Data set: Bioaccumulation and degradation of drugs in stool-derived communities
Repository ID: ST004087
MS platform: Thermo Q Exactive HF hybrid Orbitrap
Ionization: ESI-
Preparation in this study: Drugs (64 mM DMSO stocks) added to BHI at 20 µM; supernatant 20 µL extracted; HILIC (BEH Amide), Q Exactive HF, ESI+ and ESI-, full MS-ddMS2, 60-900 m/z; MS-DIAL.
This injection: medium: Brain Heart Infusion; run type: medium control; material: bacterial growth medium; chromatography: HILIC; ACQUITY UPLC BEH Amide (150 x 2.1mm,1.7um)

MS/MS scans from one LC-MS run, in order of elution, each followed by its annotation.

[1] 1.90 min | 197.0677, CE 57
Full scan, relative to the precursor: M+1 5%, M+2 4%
strong (>30%): 72.045 [C3H6NO-] 98.035 [C3H4N3O-] 127.051 [C5H7N2O2-] 140.046 [C5H6N3O2-] 154.061 [C6H8N3O2-] 197.068 [precursor]
medium (5-30%): 85.040 [C3H5N2O-]
weak (<5%): 97.040 [C4H5N2O-] 182.022
What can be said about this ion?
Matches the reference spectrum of 5-Acetylamino-6-amino-3-methyluracil. Formula C7H10N4O3, ion [M-H]-, structure CC(=O)Nc1c(N)[nH]c(=O)n(C)c1=O. Belongs to Organonitrogen compounds.

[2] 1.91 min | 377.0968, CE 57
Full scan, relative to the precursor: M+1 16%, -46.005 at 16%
strong (>30%): 68.995 [CF3-] 112.985 [C2F3O2-]
medium (5-30%): 89.022 [C3H5O3-] 111.973 257.940 346.119
What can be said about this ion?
Composition C15H16F3N2O6-; not identified further. Class: Carboxylic acids and derivatives. Another ion of the same compound would help confirm this. (p = 0.98)

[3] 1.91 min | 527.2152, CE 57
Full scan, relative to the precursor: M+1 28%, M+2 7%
strong (>30%): 145.061 [C5H9N2O3-] 263.104 433.476
medium (5-30%): 63.087 75.009 [C2H3O3-] 486.402
Best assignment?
Composition C26H31N4O8-; not identified further. Class: Carboxylic acids and derivatives. Another ion of the same compound would help confirm this. (p = 0.98)

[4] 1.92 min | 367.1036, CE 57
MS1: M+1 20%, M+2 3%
strong (>30%): 134.037 173.045 [C7H9O5-] 193.050 [C10H9O4-]
medium (5-30%): 67.018 89.039 [C7H5-] 93.034 [C6H5O-] 117.034 [C8H5O-] 155.034 [C7H7O4-] 191.055 [C7H11O6- quinate] 367.103 [precursor]
weak (<5%): 111.044 [C6H7O2-]
Identity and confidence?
[M-H]- of 3-O-Feruloylquinic acid (C17H20O9); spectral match. COc1cc(C=CC(=O)OC2CC(O)(C(=O)O)CC(O)C2O)ccc1O. (Organic oxygen compounds / Organooxygen compounds)

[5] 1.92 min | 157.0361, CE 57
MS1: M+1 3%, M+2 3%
strong (>30%): 97.003 [C3HN2O2-] 114.030 [C3H4N3O2-]
medium (5-30%): 59.024 71.024 [C2H3N2O-] 157.036 [precursor]
Identity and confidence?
C4H6N4O3, seen as [M-H]-; assigned to Allantoin, NC(=O)NC1N=C(O)N=C1O. Class: Azoles. (p = 0.96).
Candidates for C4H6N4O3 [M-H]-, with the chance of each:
- Allantoin, NC(=O)NC1N=C(O)N=C1O, p=96%
- something else, p=4%
